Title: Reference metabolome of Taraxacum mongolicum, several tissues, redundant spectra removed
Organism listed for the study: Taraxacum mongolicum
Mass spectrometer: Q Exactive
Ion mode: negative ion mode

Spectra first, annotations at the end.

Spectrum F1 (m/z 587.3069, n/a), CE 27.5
59.012 : 0.13; 71.012 : 0.03; 73.028 : 0.01; 85.028 : 0.01; 89.023 : 0.04; 96.959 : 0.01
101.023 : 0.04; 113.023 : 0.01; 161.044 : 0.02; 163.113 : 0.01; 165.128 : 0.15; 166.131 : 0.01
247.206 : 0.09 = C17H27O-; 253.093 : 0.16 = C9H17O8-; 265.075 : 0.02; 273.186 : 0.04 = C18H25O2-; 291.196 : 1.00 = C18H27O3-; 292.200 : 0.08
Spectrum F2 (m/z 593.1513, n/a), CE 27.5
59.012 : 0.02; 71.012 : 0.02; 93.034 : 0.02; 96.959 : 0.11; 99.007 : 0.02; 107.013 : 0.02
151.003 : 0.02; 183.045 : 0.03; 191.056 : 0.03; 211.039 : 0.03; 213.056 : 0.02 = C13H9O3-; 214.026 : 0.02
227.034 : 0.08; 241.014 : 0.02; 243.030 : 0.02; 255.030 : 0.58; 256.033 : 0.04; 283.025 : 1.00
284.030 : 0.13; 285.040 : 0.67 = C15H9O6-; 286.043 : 0.05; 299.019 : 0.03; 430.090 : 0.21; 431.098 : 0.33
432.101 : 0.04; 447.093 : 0.31; 448.097 : 0.03; 593.152 : 0.52 = C27H29O15- precursor
Spectrum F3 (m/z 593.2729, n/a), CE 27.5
71.085 : 0.01; 78.958 : 0.69; 96.968 : 0.13; 150.979 : 0.01; 152.995 : 1.00; 153.998 : 0.01
171.006 : 0.02; 223.001 : 0.11; 241.011 : 0.24; 259.022 : 0.01; 277.217 : 0.45 = C18H29O2-; 278.220 : 0.05
315.048 : 0.16; 333.058 : 0.01; 593.273 : 0.79 = C27H46O12P- precursor
Spectrum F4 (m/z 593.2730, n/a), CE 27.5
78.958 : 1.00; 96.968 : 0.18; 150.980 : 0.02; 152.995 : 0.63; 171.006 : 0.02; 223.001 : 0.06
241.011 : 0.13 = C6H10O8P-; 277.217 : 0.21 = C18H29O2-; 278.220 : 0.02; 315.049 : 0.06 = C9H16O10P-; 593.273 : 0.29 = C27H46O12P- precursor
Spectrum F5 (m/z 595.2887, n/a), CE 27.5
78.958 : 0.68; 96.968 : 0.12; 152.995 : 1.00; 153.998 : 0.01; 171.005 : 0.03; 223.001 : 0.11
241.011 : 0.25; 259.022 : 0.02; 279.233 : 0.66 = C18H31O2-; 280.237 : 0.06; 315.049 : 0.16 = C9H16O10P-; 333.059 : 0.01
595.289 : 0.81 = C27H48O12P- precursor
Spectrum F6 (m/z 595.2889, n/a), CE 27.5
70.100 : 0.02; 78.958 : 0.68; 96.968 : 0.13; 152.995 : 1.00; 153.999 : 0.02; 171.005 : 0.04
223.001 : 0.10; 241.011 : 0.25 = C6H10O8P-; 259.022 : 0.02; 279.233 : 0.65 = C18H31O2-; 280.236 : 0.07; 315.048 : 0.15
333.059 : 0.01; 595.289 : 0.81 = C27H48O12P- precursor
Spectrum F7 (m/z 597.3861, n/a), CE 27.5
59.013 : 0.04; 71.012 : 0.02; 73.028 : 0.01; 81.033 : 0.18 = C3H3N3-•; 83.049 : 0.54; 84.052 : 0.01
96.959 : 0.05; 100.076 : 0.08; 101.023 : 0.01; 107.049 : 0.02; 126.055 : 0.01; 145.049 : 0.01
199.133 : 0.01; 199.181 : 0.10; 224.177 : 0.01; 225.160 : 0.12; 226.164 : 0.01; 243.171 : 0.28 = C12H23N2O3-
244.175 : 0.01; 269.150 : 0.02; 309.219 : 0.01; 353.208 : 0.09 = C18H29N2O5-; 354.211 : 0.01; 451.330 : 0.03 = C24H43N4O4-
469.339 : 0.18; 470.343 : 0.03; 579.376 : 0.03; 597.386 : 1.00 = C30H53N4O8- precursor
Spectrum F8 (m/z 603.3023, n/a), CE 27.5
59.013 : 0.53; 71.013 : 0.12; 85.029 : 0.04; 87.008 : 0.04; 89.023 : 0.10; 96.959 : 0.09
97.028 : 0.05; 97.065 : 0.05; 101.023 : 0.10; 113.023 : 0.05; 123.044 : 0.04; 125.096 : 0.05
163.112 : 0.10; 171.102 : 0.04; 185.117 : 0.07; 191.144 : 0.08 = C13H19O-; 207.102 : 0.05 = C12H15O3-; 209.118 : 0.29 = C12H17O3-
225.112 : 0.05; 237.113 : 0.05; 245.191 : 0.19 = C17H25O-; 253.093 : 0.41 = C9H17O8-; 289.148 : 0.05; 289.181 : 1.00 = C18H25O3-
290.185 : 0.09; 307.192 : 0.92 = C18H27O4-; 308.196 : 0.08; 555.164 : 0.04
Spectrum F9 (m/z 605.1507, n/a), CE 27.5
96.959 : 0.02; 107.013 : 0.01; 117.033 : 0.01; 151.002 : 0.02; 183.044 : 0.03; 211.040 : 0.02
227.034 : 0.03; 255.030 : 0.40; 256.033 : 0.03; 283.025 : 1.00; 284.029 : 0.09; 285.040 : 0.15 = C15H9O6-
430.090 : 0.40; 431.097 : 0.13; 459.093 : 0.04; 605.151 : 0.44 = C28H29O15- precursor
Spectrum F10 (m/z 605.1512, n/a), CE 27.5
93.033 : 0.01; 96.959 : 0.03; 151.003 : 0.02; 154.041 : 0.02; 169.065 : 0.03; 183.045 : 0.04
185.060 : 0.02; 187.039 : 0.02; 189.055 : 0.02; 211.040 : 0.03; 213.055 : 0.04; 215.034 : 0.01
227.034 : 0.05; 229.051 : 0.02; 239.035 : 0.01; 243.029 : 0.02; 255.030 : 0.36; 256.034 : 0.03
257.045 : 0.03; 283.025 : 0.59; 284.030 : 0.07; 285.040 : 1.00 = C15H9O6-; 286.044 : 0.07; 430.090 : 0.11 = C21H18O10-•
431.098 : 0.81; 432.101 : 0.10; 459.094 : 0.02; 605.151 : 0.15 = C28H29O15- precursor
Spectrum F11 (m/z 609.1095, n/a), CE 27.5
59.013 : 0.02; 65.002 : 0.01; 71.013 : 0.04; 73.028 : 0.01; 85.028 : 0.01; 96.959 : 0.01
113.023 : 0.01; 133.028 : 0.05; 135.044 : 0.04; 137.023 : 0.01; 139.003 : 0.02; 151.039 : 0.02
164.982 : 0.01; 165.018 : 0.01; 174.031 : 0.02; 175.039 : 0.02; 193.050 : 0.02; 201.055 : 0.02
227.035 : 0.02; 255.030 : 0.03; 283.025 : 0.01; 300.027 : 0.02; 301.035 : 1.00 = C15H9O7-; 302.039 : 0.09
306.077 : 0.01; 343.045 : 0.08; 475.089 : 0.03; 609.109 : 0.08 = C26H25O17- precursor
Spectrum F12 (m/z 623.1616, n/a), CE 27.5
161.023 : 0.01; 255.030 : 0.05; 256.037 : 0.02; 283.024 : 0.01; 284.032 : 0.57 = C15H8O6-•; 285.036 : 0.05
299.056 : 1.00 = C16H11O6-; 300.059 : 0.07; 623.162 : 0.01 = C28H31O16- precursor
Spectrum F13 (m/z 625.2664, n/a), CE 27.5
59.012 : 0.02; 78.958 : 0.04; 96.959 : 0.06; 213.103 : 0.11; 266.313 : 0.02; 277.218 : 0.03
385.141 : 0.03 = C20H21N2O6-; 433.129 : 0.06 = C25H21O7-; 434.133 : 0.02; 447.146 : 0.03; 448.155 : 0.09; 449.160 : 0.05
463.176 : 0.21; 464.179 : 0.05; 477.196 : 0.03; 478.200 : 0.03 = C26H28N3O6-; 479.209 : 0.18 = C29H27N4O3-; 480.212 : 0.03
491.172 : 0.33 = C29H23N4O4-; 492.177 : 0.07; 505.188 : 0.05 = C30H25N4O4-; 506.196 : 0.09 = C30H26N4O4-•; 507.202 : 0.03; 520.213 : 0.03 = C33H30NO5-
538.222 : 0.30 = C31H30N4O5-•; 539.228 : 0.10; 593.239 : 0.10; 625.267 : 1.00 = C35H37N4O7- precursor
Spectrum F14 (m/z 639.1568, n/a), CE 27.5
59.012 : 0.02; 96.959 : 0.04; 109.028 : 0.03; 151.002 : 0.01; 191.055 : 0.01; 214.027 : 0.02
223.024 : 0.02; 241.013 : 0.02; 242.022 : 0.16; 243.025 : 0.02; 245.009 : 0.05; 270.017 : 0.27
271.022 : 0.03; 283.046 : 0.03; 285.041 : 0.11 = C15H9O6-; 298.012 : 0.06; 299.019 : 0.04; 307.140 : 0.02
313.035 : 1.00 = C16H9O7-; 314.041 : 0.12; 315.050 : 0.06; 476.095 : 0.05; 477.104 : 0.04 = C22H21O12-; 639.157 : 0.71 = C28H31O17- precursor
Spectrum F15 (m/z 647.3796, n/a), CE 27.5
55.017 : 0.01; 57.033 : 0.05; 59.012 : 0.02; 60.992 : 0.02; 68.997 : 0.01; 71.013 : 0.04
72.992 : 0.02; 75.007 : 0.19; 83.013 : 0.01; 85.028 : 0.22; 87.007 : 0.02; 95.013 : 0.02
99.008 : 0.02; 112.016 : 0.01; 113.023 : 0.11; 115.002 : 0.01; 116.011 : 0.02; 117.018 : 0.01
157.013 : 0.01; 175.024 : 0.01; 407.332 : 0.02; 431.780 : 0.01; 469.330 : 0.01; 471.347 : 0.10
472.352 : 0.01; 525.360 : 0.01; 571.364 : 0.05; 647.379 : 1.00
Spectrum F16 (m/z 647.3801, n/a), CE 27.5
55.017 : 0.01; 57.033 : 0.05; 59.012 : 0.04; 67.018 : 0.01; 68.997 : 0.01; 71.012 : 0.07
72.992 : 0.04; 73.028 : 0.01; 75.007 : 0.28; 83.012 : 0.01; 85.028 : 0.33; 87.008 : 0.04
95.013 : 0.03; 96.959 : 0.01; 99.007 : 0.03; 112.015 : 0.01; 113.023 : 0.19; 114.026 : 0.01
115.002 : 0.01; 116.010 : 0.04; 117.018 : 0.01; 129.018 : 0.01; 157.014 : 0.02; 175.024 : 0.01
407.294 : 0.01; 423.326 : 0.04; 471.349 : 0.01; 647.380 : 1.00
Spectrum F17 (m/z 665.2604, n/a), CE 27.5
59.013 : 0.04; 71.013 : 0.02; 78.958 : 0.01; 85.028 : 0.02; 89.023 : 0.01; 91.054 : 0.02
96.959 : 0.03; 101.023 : 0.01; 112.987 : 0.05; 113.023 : 0.02; 119.034 : 0.01; 133.028 : 0.02
134.036 : 0.04; 135.044 : 0.02; 173.133 : 0.03; 181.065 : 0.03; 195.081 : 0.02; 197.097 : 0.08 = C14H13O-
199.112 : 0.02; 217.122 : 0.04; 231.102 : 0.02; 241.086 : 0.03; 275.093 : 0.04 = C15H15O5-; 415.227 : 0.02
459.218 : 0.04 = C29H31O5-; 503.208 : 1.00 = C30H31O7-; 504.211 : 0.13; 665.259 : 0.02 = C36H41O12- precursor
Spectrum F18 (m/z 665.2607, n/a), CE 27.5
169.102 : 0.02; 171.117 : 0.01; 173.133 : 0.04; 181.065 : 0.05 = C13H9O-; 182.073 : 0.03; 184.089 : 0.03
185.096 : 0.01; 195.081 : 0.04; 197.097 : 0.15; 198.101 : 0.01; 199.112 : 0.09; 217.123 : 0.09 = C14H17O2-
241.087 : 0.09; 243.103 : 0.01; 261.112 : 0.02; 415.227 : 0.01; 459.218 : 0.18 = C29H31O5-; 460.220 : 0.03
501.229 : 0.01; 503.208 : 1.00 = C30H31O7-; 504.211 : 0.13; 545.220 : 0.03; 665.261 : 0.05 = C36H41O12- precursor
Spectrum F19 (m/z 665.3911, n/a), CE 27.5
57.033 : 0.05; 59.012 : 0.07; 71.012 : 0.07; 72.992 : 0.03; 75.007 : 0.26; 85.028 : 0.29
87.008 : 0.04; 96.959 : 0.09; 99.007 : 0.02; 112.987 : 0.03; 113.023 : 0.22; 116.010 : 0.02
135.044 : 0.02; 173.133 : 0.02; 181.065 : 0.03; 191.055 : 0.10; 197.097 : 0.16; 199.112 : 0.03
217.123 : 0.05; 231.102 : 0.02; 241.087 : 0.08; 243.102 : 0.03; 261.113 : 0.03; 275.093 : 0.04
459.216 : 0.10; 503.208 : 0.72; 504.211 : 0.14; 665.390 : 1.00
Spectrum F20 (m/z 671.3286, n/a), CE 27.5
59.012 : 0.19; 71.012 : 0.11; 83.049 : 0.07; 89.023 : 0.06; 97.028 : 0.05; 101.023 : 0.07
109.065 : 0.22 = C5H7N3-•; 113.023 : 0.04; 125.096 : 0.04; 135.080 : 0.04; 163.112 : 0.17; 167.070 : 0.04
171.102 : 0.05; 181.123 : 0.05; 207.102 : 0.62; 209.118 : 1.00; 210.121 : 0.05; 225.113 : 0.28
227.128 : 0.13; 235.082 : 0.05 = C8H10F3N4O-; 253.093 : 0.10; 399.218 : 0.05 = C17H28FN6O4-; 417.228 : 0.06; 443.192 : 0.03
461.204 : 0.08; 635.308 : 0.09 = C33H38F3N8O2- loss of 2 H2O; 653.318 : 0.12 = C33H40F3N8O3- loss of H2O; 671.321 : 0.23
Spectrum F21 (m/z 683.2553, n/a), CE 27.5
59.012 : 0.15; 71.013 : 0.13; 73.028 : 0.04; 85.028 : 0.06; 89.023 : 0.05; 96.959 : 0.04
101.023 : 0.11; 113.023 : 0.04; 121.028 : 0.04; 268.073 : 0.04; 269.082 : 0.04 = C16H13O4-; 281.082 : 0.07 = C17H13O4-
283.098 : 0.05 = C17H15O4-; 299.093 : 0.04; 314.116 : 0.07; 315.122 : 0.04; 326.115 : 0.09; 327.123 : 0.06
329.140 : 0.13 = C19H21O5-; 341.140 : 0.09 = C20H21O5-; 355.119 : 0.04 = C20H19O6-; 476.169 : 0.14 = C24H28O10-•; 488.167 : 0.05; 491.192 : 1.00 = C25H31O10-
492.196 : 0.11; 503.192 : 0.81 = C26H31O10-; 504.197 : 0.10; 521.203 : 0.13 = C26H33O11-
Spectrum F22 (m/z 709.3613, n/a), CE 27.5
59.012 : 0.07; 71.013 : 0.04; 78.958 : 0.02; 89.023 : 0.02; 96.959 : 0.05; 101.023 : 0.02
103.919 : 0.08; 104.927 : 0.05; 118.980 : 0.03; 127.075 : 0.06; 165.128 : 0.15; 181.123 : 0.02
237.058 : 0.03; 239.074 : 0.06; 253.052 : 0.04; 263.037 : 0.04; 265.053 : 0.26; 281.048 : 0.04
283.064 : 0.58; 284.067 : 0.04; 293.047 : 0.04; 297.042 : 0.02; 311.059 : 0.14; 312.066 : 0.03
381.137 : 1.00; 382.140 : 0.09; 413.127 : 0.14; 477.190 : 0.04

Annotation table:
F1 (587.3069): Composition C29H47O12-; not identified further. Likely class: Fatty Acyls. (p = 0.95).
Chance of each structure for C27H44O10 [M+CH3COO]-: CCC=CCC1C(=O)C=CC1CCCCCCCC(=O)OCC(O)COC1OC(CO)C(O)C(O)C1O 0.14; not listed 0.86
F2 (593.1513): Neutral formula C27H30O15 ([M-H]-); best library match Kaempferol-3-O-glucoside-7-O-rhamnoside, SMILES c1(-c2ccc(O)cc2)oc2cc(OC3OC(C)C(O)C(O)C3O)cc(O)c2c(=O)c1OC1OC(CO)C(O)C(O)C1O. Isomers are not excluded. Belongs to Phenylpropanoids and polyketides > Flavonoids.
F3 (593.2729): LPI 18:3, C27H47O12P, [M-H]-; lysophosphatidylinositol by its class-specific fragments. The chain is known only by its carbons and double bonds.
F4 (593.2730): LPI 18:3, C27H47O12P, [M-H]-; lysophosphatidylinositol by its class-specific fragments.
F5 (595.2887): LPI 18:2, C27H49O12P, [M-H]-; lysophosphatidylinositol by its class-specific fragments.
F6 (595.2889): Level 3: LPI 18:2 | C27H49O12P | [M-H]-.
F7 (597.3861): Ion C30H53N4O8-, likely [M-H]- of C30H54N4O8; structure open. Likely class: Fatty Acyls.
Chance of each structure for C30H54N4O8 [M-H]-: O=C(O)CCCCC(=O)NCCCCCCNC(=O)CCCCC(=O)NCCCCCCNC(=O)CCCCC(=O)O (in silico) 0.16; O=C(O)CCCCCNC(=O)CCCCCNC(=O)CCCCCNC(=O)CCCCCNC(=O)CCCCC(=O)O 0.07; not listed 0.77
F8 (603.3023): Composition C29H47O13-; not identified further.
F9 (605.1507): Ion C28H29O15-, likely [M-H]- of C28H30O15; structure open. Likely class: Flavonoids. (p = 1.00).
Chance of each structure for C28H30O15 [M-H]-: CC(=O)OCC1OC(Oc2c(-c3ccc(O)cc3)oc3cc(OC4OC(C)C(O)C(O)C4O)cc(O)c3c2=O)C(O)C1O 0.06; CC(=O)OC1C(CO)OC(Oc2c(-c3ccc(O)cc3)oc3cc(OC4OC(C)C(O)C(O)C4O)cc(O)c3c2=O)C1O 0.05; CC(=O)OCC1(O)COC(Oc2c(-c3ccc(O)cc3)oc3cc(OC4OC(C)C(O)C(O)C4O)cc(O)c3c2=O)C1O 0.04; not listed 0.85
F10 (605.1512): Ion C28H29O15-, likely [M-H]- of C28H30O15; structure open.
Chance of each structure for C28H30O15 [M-H]-: CC(=O)OCC1OC(Oc2c(-c3ccc(O)cc3)oc3cc(OC4OC(C)C(O)C(O)C4O)cc(O)c3c2=O)C(O)C1O 0.06; CC(=O)OC1C(CO)OC(Oc2c(-c3ccc(O)cc3)oc3cc(OC4OC(C)C(O)C(O)C4O)cc(O)c3c2=O)C1O 0.05; CC(=O)OCC1(O)COC(Oc2c(-c3ccc(O)cc3)oc3cc(OC4OC(C)C(O)C(O)C4O)cc(O)c3c2=O)C1O 0.04; not listed 0.85
F11 (609.1095): Ion C26H25O17-, likely [M-H]- of C26H26O17; structure open. Likely class: Flavonoids. (p = 0.94)
F12 (623.1616): Ion C28H31O16-, likely [M-H]- of C28H32O16; structure open. Likely class: Flavonoids.
F13 (625.2664): Ion C35H37N4O7-, likely [M-H]- of C35H38N4O7; structure open.
F14 (639.1568): [M-H]- of C28H32O17: Isorhamnetin-3,7-di-O-glucoside, COc1cc(-c2oc3cc(OC4OC(CO)C(O)C(O)C4O)cc(O)c3c(=O)c2OC2OC(CO)C(O)C(O)C2O)ccc1O, or an isomer much like it. Likely class: Flavonoids. (p = 0.94).
Chance of each structure for C28H32O17 [M-H]-: Isorhamnetin-3,7-di-O-glucoside, COc1cc(-c2oc3cc(OC4OC(CO)C(O)C(O)C4O)cc(O)c3c(=O)c2OC2OC(CO)C(O)C(O)C2O)ccc1O 0.13; not listed 0.87
F15 (647.3796): Unknown.
F16 (647.3801): Not annotated.
F17 (665.2604): Ion C36H41O12-, likely [M-H]- of C36H42O12; structure open. (p = 0.98)
F18 (665.2607): Ion C36H41O12-, likely [M-H]- of C36H42O12; structure open.
F19 (665.3911): Unknown.
F20 (671.3286): Best formula C33H43F3N8O4 as [M-H]-; not identified further.
F21 (683.2553): Ion C32H43O16-, likely [M-H]- of C32H44O16; structure open.
F22 (709.3613): Unassigned.
